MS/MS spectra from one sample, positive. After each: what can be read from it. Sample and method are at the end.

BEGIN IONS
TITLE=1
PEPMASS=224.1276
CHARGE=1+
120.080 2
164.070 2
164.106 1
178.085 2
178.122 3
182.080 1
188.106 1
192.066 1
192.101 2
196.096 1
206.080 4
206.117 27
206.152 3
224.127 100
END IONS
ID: Composition C12H18NO3+; not identified further. Elutes at 2.4 min.
Annotated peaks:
m/z 120.080 C8H10N+
m/z 164.070 C9H10NO2+ (C3H8O lost)
m/z 178.085 C10H12NO2+ (C2H6O lost)
m/z 178.122 C11H16NO+ (CH2O2 lost)
m/z 192.101 C11H14NO2+ (CH4O lost)
m/z 206.117 C12H16NO2+ (H2O lost)
m/z 224.127 C12H18NO3+ (precursor)

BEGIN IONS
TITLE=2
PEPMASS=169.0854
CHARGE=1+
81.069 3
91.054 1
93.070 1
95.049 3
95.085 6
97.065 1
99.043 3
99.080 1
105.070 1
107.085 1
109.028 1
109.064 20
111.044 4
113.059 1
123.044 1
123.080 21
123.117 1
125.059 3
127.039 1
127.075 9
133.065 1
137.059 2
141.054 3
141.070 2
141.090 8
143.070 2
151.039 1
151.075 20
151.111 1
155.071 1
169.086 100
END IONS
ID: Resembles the [M+H-H2O]+ spectrum of 3,4-dihydroxyphenylglycol (OCC(O)c1ccc(O)c(O)c1, m/z 153.0546); the precursor differs by +CH4. That gives C9H13O3+. The scaffold is a hypothesis. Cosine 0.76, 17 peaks. Elutes at 3.4 min.
Annotated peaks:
m/z 81.069 C6H9+ (C3H4O3 lost)
m/z 93.070 C7H9+ (C2H4O3 lost)
m/z 95.049 C6H7O+ (C3H6O2 lost)
m/z 95.085 C7H11+ (C2H2O3 lost)
m/z 97.065 C6H9O+ (C3H4O2 lost)
m/z 99.080 C6H11O+ (C3H2O2 lost)
m/z 107.085 C8H11+ (CH2O3 lost)
m/z 109.028 C6H5O2+ (C3H8O lost)
m/z 109.064 C7H9O+ (C2H4O2 lost)
m/z 111.044 C6H7O2+ (C3H6O lost)
m/z 123.044 C7H7O2+ (C2H6O lost)
m/z 123.080 C8H11O+ (CH2O2 lost)
m/z 125.059 C7H9O2+ (C2H4O lost)
m/z 127.075 C7H11O2+ (C2H2O lost)
m/z 141.090 C8H13O2+ (CO lost)
m/z 151.075 C9H11O2+ (H2O lost)
m/z 169.086 C9H13O3+ (precursor)

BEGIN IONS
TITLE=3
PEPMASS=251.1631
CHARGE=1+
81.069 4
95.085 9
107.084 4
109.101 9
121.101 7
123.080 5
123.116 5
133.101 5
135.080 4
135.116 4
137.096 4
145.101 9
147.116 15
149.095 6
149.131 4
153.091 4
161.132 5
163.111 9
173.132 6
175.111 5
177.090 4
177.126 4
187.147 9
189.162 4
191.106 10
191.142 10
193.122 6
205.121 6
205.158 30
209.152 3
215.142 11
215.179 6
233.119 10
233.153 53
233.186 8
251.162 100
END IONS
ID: Level 3: related to the [M+H]+ ion of parthenolide, C=C1C(=O)OC2C1CCC(C)=CCCC1(C)OC21, with +H2 (+2.0157 Da). Likely C15H22O3, observed as [M+H]+. Most simply two more hydrogens (a reduced form), position undetermined. The formula is firmer than the structure. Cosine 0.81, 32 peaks. Elutes at 7.1 min.
Annotated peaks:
m/z 81.069 C6H9+
m/z 95.085 C7H11+
m/z 107.084 C8H11+
m/z 109.101 C8H13+
m/z 121.101 C9H13+
m/z 123.080 C8H11O+
m/z 123.116 C9H15+
m/z 133.101 C10H13+
m/z 135.080 C9H11O+
m/z 135.116 C10H15+
m/z 145.101 C11H13+
m/z 147.116 C11H15+
m/z 149.095 C10H13O+
m/z 153.091 C9H13O2+ (C6H10O lost)
m/z 161.132 C12H17+ (C3H6O3 lost)
m/z 163.111 C11H15O+ (C4H8O2 lost)
m/z 173.132 C13H17+ (C2H6O3 lost)
m/z 175.111 C12H15O+ (C3H8O2 lost)
m/z 177.090 C11H13O2+ (C4H10O lost)
m/z 187.147 C14H19+ (CH2O2 + H2O lost)
m/z 189.162 C14H21+ (CH2O3 lost)
m/z 191.106 C12H15O2+ (C3H8O lost)
m/z 191.142 C13H19O+ (C2H4O2 lost)
m/z 193.122 C12H17O2+ (C3H6O lost)
m/z 205.121 C13H17O2+ (C2H6O lost)
m/z 205.158 C14H21O+ (CH2O2 lost)
m/z 215.142 C15H19O+ (2 H2O lost)
m/z 233.153 C15H21O2+ (H2O lost)
m/z 251.162 C15H23O3+ (precursor)

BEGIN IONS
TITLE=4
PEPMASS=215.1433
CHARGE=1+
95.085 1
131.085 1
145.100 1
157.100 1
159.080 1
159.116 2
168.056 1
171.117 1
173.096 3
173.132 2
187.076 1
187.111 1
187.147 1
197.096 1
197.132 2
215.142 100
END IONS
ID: Composition C15H19O+; not identified further. Elutes at 9.3 min.
Candidates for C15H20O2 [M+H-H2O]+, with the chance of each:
C=C1C(=O)OC2CC3(C)CCCC(=C)C3CC12 0.15
not listed 0.85
Annotated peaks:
m/z 95.085 C7H11+
m/z 131.085 C10H11+ (C5H8O lost)
m/z 145.100 C11H13+ (C4H6O lost)
m/z 157.100 C12H13+ (C3H6O lost)
m/z 159.080 C11H11O+ (C4H8 lost)
m/z 159.116 C12H15+ (C3H4O lost)
m/z 171.117 C13H15+ (C2H4O lost)
m/z 173.096 C12H13O+ (C3H6 lost)
m/z 173.132 C13H17+ (C2H2O lost)
m/z 187.111 C13H15O+ (C2H4 lost)
m/z 187.147 C14H19+ (CO lost)
m/z 197.132 C15H17+ (H2O lost)
m/z 215.142 C15H19O+ (precursor)

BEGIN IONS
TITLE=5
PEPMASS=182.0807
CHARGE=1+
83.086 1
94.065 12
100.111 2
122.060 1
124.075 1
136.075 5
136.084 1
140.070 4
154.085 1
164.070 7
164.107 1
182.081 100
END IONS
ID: Ion C9H12NO3+, likely [M+H]+ of C9H11NO3; structure open. Elutes at 3.1 min.
Annotated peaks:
m/z 83.086 C6H11+ (C3HNO3 lost)
m/z 94.065 C6H8N+ (C3H4O3 lost)
m/z 122.060 C7H8NO+ (C2H4O2 lost)
m/z 124.075 C7H10NO+ (C2H2O2 lost)
m/z 136.075 C8H10NO+ (CH2O2 lost)
m/z 140.070 C7H10NO2+ (C2H2O lost)
m/z 154.085 C8H12NO2+ (CO lost)
m/z 164.070 C9H10NO2+ (H2O lost)
m/z 182.081 C9H12NO3+ (precursor)

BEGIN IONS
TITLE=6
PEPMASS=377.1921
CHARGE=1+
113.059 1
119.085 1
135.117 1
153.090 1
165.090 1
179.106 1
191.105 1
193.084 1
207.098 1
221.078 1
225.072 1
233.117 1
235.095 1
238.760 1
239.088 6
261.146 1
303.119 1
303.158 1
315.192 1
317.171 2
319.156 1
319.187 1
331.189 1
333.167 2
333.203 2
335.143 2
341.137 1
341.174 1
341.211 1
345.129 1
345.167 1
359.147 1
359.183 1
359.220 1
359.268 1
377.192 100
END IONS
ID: Composition C19H30NaO6+; not identified further. Elutes at 7.2 min.
Annotated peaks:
m/z 113.059 C6H9O2+
m/z 119.085 C9H11+
m/z 135.117 C10H15+
m/z 153.090 C9H13O2+
m/z 165.090 C10H13O2+
m/z 179.106 C11H15O2+
m/z 191.105 C12H15O2+
m/z 193.084 C11H13O3+
m/z 207.098 C10H16NaO3+
m/z 221.078 C10H14NaO4+
m/z 225.072 C9H14NaO5+
m/z 233.117 C14H17O3+
m/z 235.095 C13H15O4+
m/z 239.088 C10H16NaO5+
m/z 261.146 C14H22NaO3+
m/z 303.119 C15H20NaO5+ (C4H10O lost)
m/z 303.158 C18H23O4+ (CH7NaO2 lost)
m/z 315.192 C18H28NaO3+ (CH2O3 lost)
m/z 317.171 C17H26NaO4+ (C2H4O2 lost)
m/z 319.187 C17H28NaO4+ (C2H2O2 lost)
m/z 333.167 C17H26NaO5+ (C2H4O lost)
m/z 333.203 C18H30NaO4+ (CO2 lost)
m/z 377.192 C19H30NaO6+ (precursor)

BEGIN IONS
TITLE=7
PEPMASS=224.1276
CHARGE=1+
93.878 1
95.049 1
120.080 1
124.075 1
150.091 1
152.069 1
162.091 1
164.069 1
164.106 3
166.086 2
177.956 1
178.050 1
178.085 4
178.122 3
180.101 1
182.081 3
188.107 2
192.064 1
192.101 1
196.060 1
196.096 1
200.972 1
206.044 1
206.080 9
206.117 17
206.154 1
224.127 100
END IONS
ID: Composition C12H18NO3+; not identified further. Elutes at 1.7 min.
Annotated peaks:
m/z 95.049 C6H7O+
m/z 120.080 C8H10N+
m/z 124.075 C7H10NO+
m/z 150.091 C9H12NO+ (C3H6O2 lost)
m/z 152.069 C8H10NO2+ (C4H8O lost)
m/z 162.091 C10H12NO+ (C2H6O2 lost)
m/z 164.069 C9H10NO2+ (C3H8O lost)
m/z 164.106 C10H14NO+ (C2H4O2 lost)
m/z 166.086 C9H12NO2+ (C3H6O lost)
m/z 178.085 C10H12NO2+ (C2H6O lost)
m/z 178.122 C11H16NO+ (CH2O2 lost)
m/z 182.081 C9H12NO3+ (C3H6 lost)
m/z 188.107 C12H14NO+ (2 H2O lost)
m/z 192.101 C11H14NO2+ (CH4O lost)
m/z 196.096 C10H14NO3+ (C2H4 lost)
m/z 206.117 C12H16NO2+ (H2O lost)
m/z 224.127 C12H18NO3+ (precursor)

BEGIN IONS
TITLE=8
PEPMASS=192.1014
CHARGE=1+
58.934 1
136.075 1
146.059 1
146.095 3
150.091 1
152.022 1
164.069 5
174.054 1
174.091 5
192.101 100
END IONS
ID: Composition C11H14NO2+; not identified further. Elutes at 1.1 min.
Annotated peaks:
m/z 136.075 C8H10NO+ (C3H4O lost)
m/z 146.059 C9H8NO+ (C2H6O lost)
m/z 146.095 C10H12N+ (CH2O2 lost)
m/z 150.091 C9H12NO+ (C2H2O lost)
m/z 164.069 C9H10NO2+ (C2H4 lost)
m/z 174.091 C11H12NO+ (H2O lost)
m/z 192.101 C11H14NO2+ (precursor)

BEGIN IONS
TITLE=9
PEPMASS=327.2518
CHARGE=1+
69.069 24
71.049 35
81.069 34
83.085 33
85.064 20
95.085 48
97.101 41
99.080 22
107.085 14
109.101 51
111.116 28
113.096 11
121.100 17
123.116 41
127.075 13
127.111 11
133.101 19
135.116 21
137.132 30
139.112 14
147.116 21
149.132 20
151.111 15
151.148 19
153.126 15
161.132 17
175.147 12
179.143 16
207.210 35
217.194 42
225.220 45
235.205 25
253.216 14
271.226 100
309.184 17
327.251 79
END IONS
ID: Composition C19H35O4+; not identified further. Elutes at 8.9 min.
Annotated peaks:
m/z 69.069 C5H9+
m/z 71.049 C4H7O+
m/z 81.069 C6H9+
m/z 83.085 C6H11+
m/z 85.064 C5H9O+
m/z 95.085 C7H11+
m/z 97.101 C7H13+
m/z 99.080 C6H11O+
m/z 107.085 C8H11+
m/z 109.101 C8H13+
m/z 111.116 C8H15+
m/z 113.096 C7H13O+
m/z 121.100 C9H13+
m/z 123.116 C9H15+
m/z 127.075 C7H11O2+
m/z 127.111 C8H15O+
m/z 133.101 C10H13+
m/z 135.116 C10H15+
m/z 137.132 C10H17+
m/z 139.112 C9H15O+
m/z 147.116 C11H15+
m/z 149.132 C11H17+
m/z 151.111 C10H15O+
m/z 151.148 C11H19+
m/z 153.126 C10H17O+
m/z 161.132 C12H17+
m/z 175.147 C13H19+
m/z 179.143 C12H19O+
m/z 207.210 C15H27+
m/z 217.194 C16H25+
m/z 225.220 C15H29O+
m/z 235.205 C16H27O+ (C3H8O3 lost)
m/z 271.226 C16H31O3+ (C3H4O lost)
m/z 327.251 C19H35O4+ (precursor)

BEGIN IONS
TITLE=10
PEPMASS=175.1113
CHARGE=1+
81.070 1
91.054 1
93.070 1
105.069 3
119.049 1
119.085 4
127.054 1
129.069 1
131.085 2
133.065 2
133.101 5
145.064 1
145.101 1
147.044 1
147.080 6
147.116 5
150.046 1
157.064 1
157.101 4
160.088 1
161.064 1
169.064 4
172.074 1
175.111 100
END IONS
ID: Composition C12H15O+; not identified further. Elutes at 5.9 min.
Annotated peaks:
m/z 81.070 C6H9+ (C6H6O lost)
m/z 91.054 C7H7+ (C5H8O lost)
m/z 93.070 C7H9+ (C5H6O lost)
m/z 105.069 C8H9+ (C4H6O lost)
m/z 119.049 C8H7O+ (C4H8 lost)
m/z 119.085 C9H11+ (C3H4O lost)
m/z 127.054 C10H7+ (C2H8O lost)
m/z 129.069 C10H9+ (C2H6O lost)
m/z 131.085 C10H11+ (C2H4O lost)
m/z 133.065 C9H9O+ (C3H6 lost)
m/z 133.101 C10H13+ (C2H2O lost)
m/z 145.064 C10H9O+ (C2H6 lost)
m/z 145.101 C11H13+ (CH2O lost)
m/z 147.080 C10H11O+ (C2H4 lost)
m/z 147.116 C11H15+ (CO lost)
m/z 157.101 C12H13+ (H2O lost)
m/z 160.088 C11H12O+•
m/z 175.111 C12H15O+ (precursor)

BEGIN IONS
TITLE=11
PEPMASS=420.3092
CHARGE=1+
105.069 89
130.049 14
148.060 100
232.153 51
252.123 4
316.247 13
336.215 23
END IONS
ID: Ion C25H42NO4+, likely [M+H]+ of C25H41NO4; structure open. Elutes at 8.6 min.
Annotated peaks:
m/z 105.069 C8H9+
m/z 130.049 C5H8NO3+
m/z 148.060 C5H10NO4+
m/z 232.153 C11H22NO4+
m/z 316.247 C17H34NO4+
m/z 336.215 C19H30NO4+ (C6H12 lost)

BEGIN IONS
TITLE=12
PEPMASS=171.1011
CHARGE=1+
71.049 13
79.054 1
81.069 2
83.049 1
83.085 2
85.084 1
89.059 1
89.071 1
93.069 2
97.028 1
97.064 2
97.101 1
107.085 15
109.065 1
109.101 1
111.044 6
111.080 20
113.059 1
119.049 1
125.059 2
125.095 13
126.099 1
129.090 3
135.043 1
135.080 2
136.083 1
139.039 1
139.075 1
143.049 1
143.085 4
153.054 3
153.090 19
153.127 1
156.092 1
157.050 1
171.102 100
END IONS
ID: Ion C9H15O3+, likely [M+H]+ of C9H14O3; structure open. Elutes at 3.5 min.
Annotated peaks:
m/z 71.049 C4H7O+
m/z 79.054 C6H7+ (C3H8O3 lost)
m/z 81.069 C6H9+ (C3H6O3 lost)
m/z 83.049 C5H7O+ (C4H8O2 lost)
m/z 83.085 C6H11+ (C3H4O3 lost)
m/z 89.059 C4H9O2+ (C5H6O lost)
m/z 93.069 C7H9+ (C2H6O3 lost)
m/z 97.028 C5H5O2+ (C4H10O lost)
m/z 97.064 C6H9O+ (C3H6O2 lost)
m/z 97.101 C7H13+ (C2H2O3 lost)
m/z 107.085 C8H11+ (CH2O2 + H2O lost)
m/z 109.065 C7H9O+ (C2H6O2 lost)
m/z 109.101 C8H13+ (CH2O3 lost)
m/z 111.044 C6H7O2+ (C3H8O lost)
m/z 111.080 C7H11O+ (C2H4O2 lost)
m/z 119.049 C8H7O+ (CH8O2 lost)
m/z 125.059 C7H9O2+ (C2H6O lost)
m/z 125.095 C8H13O+ (CH2O2 lost)
m/z 129.090 C7H13O2+ (C2H2O lost)
m/z 135.080 C9H11O+ (2 H2O lost)
m/z 139.075 C8H11O2+ (CH4O lost)
m/z 153.090 C9H13O2+ (H2O lost)
m/z 171.102 C9H15O3+ (precursor)

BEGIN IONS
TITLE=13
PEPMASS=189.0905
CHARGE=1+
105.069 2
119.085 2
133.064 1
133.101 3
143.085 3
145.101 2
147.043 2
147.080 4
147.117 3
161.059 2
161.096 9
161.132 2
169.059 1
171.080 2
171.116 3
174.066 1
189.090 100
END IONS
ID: Composition C12H13O2+; not identified further. Elutes at 6.6 min.
Annotated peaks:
m/z 105.069 C8H9+ (C4H4O2 lost)
m/z 119.085 C9H11+ (C3H2O2 lost)
m/z 133.064 C9H9O+ (C3H4O lost)
m/z 133.101 C10H13+ (C2O2 lost)
m/z 143.085 C11H11+ (CH2O2 lost)
m/z 145.101 C11H13+ (CO2 lost)
m/z 147.043 C9H7O2+ (C3H6 lost)
m/z 147.080 C10H11O+ (C2H2O lost)
m/z 161.059 C10H9O2+ (C2H4 lost)
m/z 161.096 C11H13O+ (CO lost)
m/z 171.080 C12H11O+ (H2O lost)
m/z 174.066 C11H10O2+•
m/z 189.090 C12H13O2+ (precursor)

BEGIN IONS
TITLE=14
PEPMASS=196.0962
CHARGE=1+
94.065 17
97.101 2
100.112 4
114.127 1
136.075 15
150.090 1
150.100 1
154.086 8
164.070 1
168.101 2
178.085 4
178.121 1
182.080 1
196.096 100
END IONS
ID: Composition C10H14NO3+; not identified further. Elutes at 4.6 min.
Candidates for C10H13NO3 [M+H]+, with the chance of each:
3-(4-acetyl-5-methyl-1H-pyrrol-3-yl)propanoic acid, CC(=O)c1c(CCC(=O)O)c[nH]c1C 0.16
not listed 0.84
Annotated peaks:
m/z 94.065 C6H8N+
m/z 97.101 C7H13+ (C3HNO3 lost)
m/z 136.075 C8H10NO+ (C2H4O2 lost)
m/z 150.090 C9H12NO+ (CH2O2 lost)
m/z 154.086 C8H12NO2+ (C2H2O lost)
m/z 164.070 C9H10NO2+ (CH4O lost)
m/z 168.101 C9H14NO2+ (CO lost)
m/z 178.085 C10H12NO2+ (H2O lost)
m/z 182.080 C9H12NO3+ (CH2 lost)
m/z 196.096 C10H14NO3+ (precursor)

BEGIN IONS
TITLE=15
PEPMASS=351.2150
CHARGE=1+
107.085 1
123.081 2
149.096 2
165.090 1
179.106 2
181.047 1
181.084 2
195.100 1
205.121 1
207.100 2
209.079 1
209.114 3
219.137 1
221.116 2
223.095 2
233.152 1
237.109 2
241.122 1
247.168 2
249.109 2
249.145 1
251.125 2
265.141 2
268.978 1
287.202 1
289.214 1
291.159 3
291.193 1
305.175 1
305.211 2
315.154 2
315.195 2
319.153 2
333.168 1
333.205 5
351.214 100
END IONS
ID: Composition C20H31O5+; not identified further. Elutes at 7.7 min.
Annotated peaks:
m/z 107.085 C8H11+
m/z 123.081 C8H11O+
m/z 149.096 C10H13O+
m/z 165.090 C10H13O2+
m/z 179.106 C11H15O2+
m/z 181.084 C10H13O3+
m/z 195.100 C11H15O3+
m/z 205.121 C13H17O2+
m/z 207.100 C12H15O3+
m/z 209.079 C11H13O4+
m/z 219.137 C14H19O2+
m/z 221.116 C13H17O3+
m/z 223.095 C12H15O4+
m/z 233.152 C15H21O2+
m/z 247.168 C16H23O2+
m/z 291.193 C18H27O3+ (C2H4O2 lost)
m/z 305.211 C19H29O3+ (CH2O2 lost)
m/z 315.195 C20H27O3+ (2 H2O lost)
m/z 333.205 C20H29O4+ (H2O lost)
m/z 351.214 C20H31O5+ (precursor)

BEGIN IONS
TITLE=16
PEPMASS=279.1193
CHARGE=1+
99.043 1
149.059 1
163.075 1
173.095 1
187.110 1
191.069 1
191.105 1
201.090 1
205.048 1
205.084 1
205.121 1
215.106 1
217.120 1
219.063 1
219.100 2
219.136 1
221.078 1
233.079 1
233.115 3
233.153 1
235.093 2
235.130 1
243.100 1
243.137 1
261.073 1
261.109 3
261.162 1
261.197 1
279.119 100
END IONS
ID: Composition C13H20NaO5+; not identified further. This ion alone may not settle the call. Elutes at 4.0 min.
Annotated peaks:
m/z 99.043 C5H7O2+
m/z 149.059 C9H9O2+
m/z 163.075 C10H11O2+
m/z 173.095 C12H13O+
m/z 187.110 C13H15O+ (H5NaO4 lost)
m/z 191.069 C11H11O3+ (C2H9NaO2 lost)
m/z 191.105 C12H15O2+ (CH5NaO3 lost)
m/z 201.090 C13H13O2+ (H7NaO3 lost)
m/z 205.084 C12H13O3+ (CH7NaO2 lost)
m/z 205.121 C13H17O2+ (H3NaO3 lost)
m/z 217.120 C12H18NaO2+ (CH2O3 lost)
m/z 219.063 C10H12NaO4+ (C3H8O lost)
m/z 219.100 C13H15O3+ (H5NaO2 lost)
m/z 221.078 C10H14NaO4+ (C3H6O lost)
m/z 235.093 C11H16NaO4+ (C2H4O lost)
m/z 235.130 C12H20NaO3+ (CO2 lost)
m/z 261.109 C13H18NaO4+ (H2O lost)
m/z 279.119 C13H20NaO5+ (precursor)

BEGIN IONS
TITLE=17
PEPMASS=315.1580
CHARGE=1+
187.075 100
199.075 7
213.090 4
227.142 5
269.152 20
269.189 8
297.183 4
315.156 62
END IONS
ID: Composition C19H23O4+; not identified further. Likely class: Prenol lipids. Elutes at 7.3 min.
Annotated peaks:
m/z 187.075 C12H11O2+
m/z 199.075 C13H11O2+
m/z 213.090 C14H13O2+
m/z 227.142 C16H19O+ (C3H4O3 lost)
m/z 269.152 C18H21O2+ (CH2O2 lost)
m/z 315.156 C19H23O4+ (precursor)

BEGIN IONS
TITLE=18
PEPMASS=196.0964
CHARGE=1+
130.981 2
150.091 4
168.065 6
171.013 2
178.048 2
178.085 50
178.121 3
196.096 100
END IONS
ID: Composition C10H14NO3+; not identified further. Elutes at 1.2 min.
Annotated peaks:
m/z 150.091 C9H12NO+ (CH2O2 lost)
m/z 168.065 C8H10NO3+ (C2H4 lost)
m/z 178.085 C10H12NO2+ (H2O lost)
m/z 196.096 C10H14NO3+ (precursor)

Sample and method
Source given for the study: environmental samples
MS platform: LTQ Orbitrap Elite
Material: sea spray aerosol on filter
Dataset: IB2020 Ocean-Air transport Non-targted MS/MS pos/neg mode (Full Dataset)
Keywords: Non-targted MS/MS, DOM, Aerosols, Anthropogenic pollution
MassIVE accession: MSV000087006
